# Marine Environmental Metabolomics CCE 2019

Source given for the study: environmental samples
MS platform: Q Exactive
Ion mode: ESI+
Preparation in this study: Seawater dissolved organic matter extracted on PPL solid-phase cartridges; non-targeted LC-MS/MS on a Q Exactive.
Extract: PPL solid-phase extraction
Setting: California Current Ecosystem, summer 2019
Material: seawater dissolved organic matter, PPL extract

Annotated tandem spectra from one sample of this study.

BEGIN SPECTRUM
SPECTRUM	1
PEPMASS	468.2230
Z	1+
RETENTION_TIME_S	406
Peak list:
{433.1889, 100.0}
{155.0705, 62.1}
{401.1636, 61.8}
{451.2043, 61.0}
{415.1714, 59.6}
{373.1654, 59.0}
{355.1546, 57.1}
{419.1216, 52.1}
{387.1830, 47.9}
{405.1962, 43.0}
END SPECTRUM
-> Likely formula C23H30O9 ([M+NH4]+, ion C23H34NO9+). Estimated probability 0.97.
Peak assignments: m/z 433.1889 C23H29O8+ (H2O + NH3 lost); m/z 387.1830 C22H27O6+ (CH7NO3 lost); m/z 373.1654 C21H25O6+ (C2H9NO3 lost); m/z 355.1546 C21H23O5+; m/z 155.0705 C8H11O3+

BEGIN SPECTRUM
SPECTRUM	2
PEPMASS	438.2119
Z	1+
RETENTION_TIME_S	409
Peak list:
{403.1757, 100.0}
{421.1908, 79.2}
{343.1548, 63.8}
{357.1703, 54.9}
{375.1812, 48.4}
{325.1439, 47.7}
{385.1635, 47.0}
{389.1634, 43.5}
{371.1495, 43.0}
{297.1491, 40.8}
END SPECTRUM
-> Likely formula C22H28O8 ([M+NH4]+, ion C22H32NO8+). Likely class: Prenol lipids. Estimated probability 0.97.
Peak assignments: m/z 403.1757 C22H27O7+ (H2O + NH3 lost); m/z 375.1812 C21H27O6+ (CH5NO2 lost); m/z 371.1495 C21H23O6+ (CH9NO2 lost); m/z 357.1703 C21H25O5+ (CH7NO3 lost); m/z 343.1548 C20H23O5+ (C2H9NO3 lost); m/z 325.1439 C20H21O4+; m/z 297.1491 C19H21O3+

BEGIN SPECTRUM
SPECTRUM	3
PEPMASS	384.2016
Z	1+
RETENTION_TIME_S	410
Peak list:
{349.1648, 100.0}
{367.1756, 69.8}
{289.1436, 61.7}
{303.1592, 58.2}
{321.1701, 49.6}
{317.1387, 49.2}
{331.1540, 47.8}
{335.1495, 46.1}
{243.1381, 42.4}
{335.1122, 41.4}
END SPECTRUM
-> Likely formula C19H26O7 ([M+NH4]+, ion C19H30NO7+). Estimated probability 0.99.
Peak assignments: m/z 367.1756 C19H27O7+ (NH3 lost); m/z 349.1648 C19H25O6+ (H2O + NH3 lost); m/z 335.1495 C18H23O6+ (CH7NO lost); m/z 331.1540 C19H23O5+ (2 H2O + NH3 lost); m/z 321.1701 C18H25O5+ (CH5NO2 lost); m/z 317.1387 C18H21O5+ (CH9NO2 lost); m/z 303.1592 C18H23O4+ (CH7NO3 lost); m/z 289.1436 C17H21O4+ (C2H9NO3 lost); m/z 243.1381 C16H19O2+

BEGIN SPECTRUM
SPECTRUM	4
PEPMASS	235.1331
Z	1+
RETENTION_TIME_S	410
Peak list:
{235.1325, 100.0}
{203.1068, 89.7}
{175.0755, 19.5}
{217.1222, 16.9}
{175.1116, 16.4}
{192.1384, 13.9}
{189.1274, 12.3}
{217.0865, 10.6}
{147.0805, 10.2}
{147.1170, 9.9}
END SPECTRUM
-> Ion formula C14H19O3+; adduct and structure open. Estimated probability 1.00.
Peak assignments: m/z 235.1325 C14H19O3+ (precursor); m/z 217.1222 C14H17O2+ (H2O lost); m/z 203.1068 C13H15O2+ (CH4O lost); m/z 189.1274 C13H17O+ (CH2O2 lost); m/z 175.1116 C12H15O+ (C2H4O2 lost); m/z 175.0755 C11H11O2+ (C3H8O lost); m/z 147.1170 C11H15+ (C3H4O3 lost); m/z 147.0805 C10H11O+ (C4H8O2 lost)

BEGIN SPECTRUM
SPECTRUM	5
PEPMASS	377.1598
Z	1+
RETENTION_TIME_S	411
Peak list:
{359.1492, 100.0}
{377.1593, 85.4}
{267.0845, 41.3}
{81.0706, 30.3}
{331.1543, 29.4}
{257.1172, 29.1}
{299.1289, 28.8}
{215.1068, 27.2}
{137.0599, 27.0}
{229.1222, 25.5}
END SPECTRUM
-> Ion formula C20H25O7+; adduct and structure open. May be an in-source fragment. Estimated probability 1.00.
Peak assignments: m/z 377.1593 C20H25O7+ (precursor); m/z 359.1492 C20H23O6+ (H2O lost); m/z 331.1543 C19H23O5+ (CH2O2 lost); m/z 299.1289 C18H19O4+ (C2H6O3 lost); m/z 257.1172 C16H17O3+; m/z 229.1222 C15H17O2+; m/z 215.1068 C14H15O2+; m/z 137.0599 C8H9O2+; m/z 81.0706 C6H9+

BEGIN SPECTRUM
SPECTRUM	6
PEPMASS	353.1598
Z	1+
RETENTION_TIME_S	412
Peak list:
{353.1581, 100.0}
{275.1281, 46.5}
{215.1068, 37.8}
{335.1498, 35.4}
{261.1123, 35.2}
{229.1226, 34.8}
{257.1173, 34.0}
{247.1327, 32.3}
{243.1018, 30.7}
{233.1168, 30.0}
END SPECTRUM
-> Not annotated.

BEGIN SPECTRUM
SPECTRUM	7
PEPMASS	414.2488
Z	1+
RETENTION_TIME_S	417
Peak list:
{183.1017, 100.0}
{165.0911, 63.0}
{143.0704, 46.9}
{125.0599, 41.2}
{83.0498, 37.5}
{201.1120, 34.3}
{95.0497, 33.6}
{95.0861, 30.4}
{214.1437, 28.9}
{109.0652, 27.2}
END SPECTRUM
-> Likely formula C21H35NO7 ([M+H]+, ion C21H36NO7+). Estimated probability 0.90.
Peak assignments: m/z 214.1437 C11H20NO3+; m/z 201.1120 C10H17O4+; m/z 183.1017 C10H15O3+; m/z 165.0911 C10H13O2+; m/z 143.0704 C7H11O3+; m/z 125.0599 C7H9O2+; m/z 109.0652 C7H9O+; m/z 95.0861 C7H11+; m/z 95.0497 C6H7O+; m/z 83.0498 C5H7O+

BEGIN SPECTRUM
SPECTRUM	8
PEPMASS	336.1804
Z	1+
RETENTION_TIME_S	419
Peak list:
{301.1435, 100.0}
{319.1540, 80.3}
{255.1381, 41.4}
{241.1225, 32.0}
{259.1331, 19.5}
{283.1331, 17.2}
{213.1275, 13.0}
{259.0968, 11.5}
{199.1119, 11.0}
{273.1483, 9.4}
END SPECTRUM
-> Likely formula C18H22O5 ([M+NH4]+, ion C18H26NO5+). Estimated probability 0.99.
Peak assignments: m/z 319.1540 C18H23O5+ (NH3 lost); m/z 301.1435 C18H21O4+ (H2O + NH3 lost); m/z 283.1331 C18H19O3+ (2 H2O + NH3 lost); m/z 273.1483 C17H21O3+ (CH5NO2 lost); m/z 259.1331 C16H19O3+ (C2H7NO2 lost); m/z 259.0968 C15H15O4+ (C3H11NO lost); m/z 255.1381 C17H19O2+ (CH7NO3 lost); m/z 241.1225 C16H17O2+ (C2H9NO3 lost); m/z 213.1275 C15H17O+; m/z 199.1119 C14H15O+

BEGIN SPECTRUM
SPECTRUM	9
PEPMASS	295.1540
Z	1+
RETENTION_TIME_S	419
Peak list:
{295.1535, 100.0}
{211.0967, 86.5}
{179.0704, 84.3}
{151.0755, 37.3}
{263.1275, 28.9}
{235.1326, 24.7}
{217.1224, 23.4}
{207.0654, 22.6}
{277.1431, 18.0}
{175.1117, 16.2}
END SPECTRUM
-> Likely formula C16H22O5 ([M+H]+, ion C16H23O5+). Estimated probability 0.78.
Peak assignments: m/z 295.1535 C16H23O5+ (precursor); m/z 263.1275 C15H19O4+ (CH4O lost); m/z 235.1326 C14H19O3+ (C2H4O2 lost); m/z 217.1224 C14H17O2+ (C2H6O3 lost); m/z 211.0967 C11H15O4+ (C5H8O lost); m/z 207.0654 C11H11O4+ (C5H12O lost); m/z 179.0704 C10H11O3+; m/z 175.1117 C12H15O+; m/z 151.0755 C9H11O2+

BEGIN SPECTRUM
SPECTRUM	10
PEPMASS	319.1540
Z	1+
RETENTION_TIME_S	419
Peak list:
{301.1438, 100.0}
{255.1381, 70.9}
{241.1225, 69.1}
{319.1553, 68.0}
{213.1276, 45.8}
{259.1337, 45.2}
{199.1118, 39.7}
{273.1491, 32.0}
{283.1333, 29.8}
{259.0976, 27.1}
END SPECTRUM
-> Ion formula C18H23O5+; adduct and structure open. Estimated probability 1.00.
Peak assignments: m/z 319.1553 C18H23O5+ (precursor); m/z 301.1438 C18H21O4+ (H2O lost); m/z 283.1333 C18H19O3+ (2 H2O lost); m/z 273.1491 C17H21O3+ (CH2O2 lost); m/z 259.1337 C16H19O3+ (C2H4O2 lost); m/z 259.0976 C15H15O4+ (C3H8O lost); m/z 255.1381 C17H19O2+ (CH2O2 + H2O lost); m/z 241.1225 C16H17O2+ (C2H6O3 lost); m/z 213.1276 C15H17O+; m/z 199.1118 C14H15O+

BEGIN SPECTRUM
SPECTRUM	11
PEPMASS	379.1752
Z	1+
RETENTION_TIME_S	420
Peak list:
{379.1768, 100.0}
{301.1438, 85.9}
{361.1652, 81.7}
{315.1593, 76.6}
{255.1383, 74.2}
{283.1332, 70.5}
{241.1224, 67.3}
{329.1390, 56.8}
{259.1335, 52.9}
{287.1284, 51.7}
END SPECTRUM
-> Ion formula C20H27O7+; adduct and structure open. Estimated probability 1.00.
Peak assignments: m/z 379.1768 C20H27O7+ (precursor); m/z 361.1652 C20H25O6+ (H2O lost); m/z 329.1390 C19H21O5+ (CH6O2 lost); m/z 315.1593 C19H23O4+ (CH2O2 + H2O lost); m/z 301.1438 C18H21O4+ (C2H6O3 lost); m/z 287.1284 C17H19O4+ (C3H8O3 lost); m/z 283.1332 C18H19O3+ (C2H8O4 lost); m/z 259.1335 C16H19O3+; m/z 255.1383 C17H19O2+; m/z 241.1224 C16H17O2+

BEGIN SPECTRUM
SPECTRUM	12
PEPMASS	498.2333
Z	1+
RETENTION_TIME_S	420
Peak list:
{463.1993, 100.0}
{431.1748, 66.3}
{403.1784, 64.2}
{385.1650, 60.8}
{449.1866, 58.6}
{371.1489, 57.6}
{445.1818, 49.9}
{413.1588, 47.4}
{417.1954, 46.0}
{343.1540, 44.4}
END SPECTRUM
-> Ion formula C24H36NO10+; adduct and structure open. Estimated probability 1.00.
Peak assignments: m/z 463.1993 C24H31O9+ (H2O + NH3 lost); m/z 385.1650 C22H25O6+; m/z 371.1489 C21H23O6+
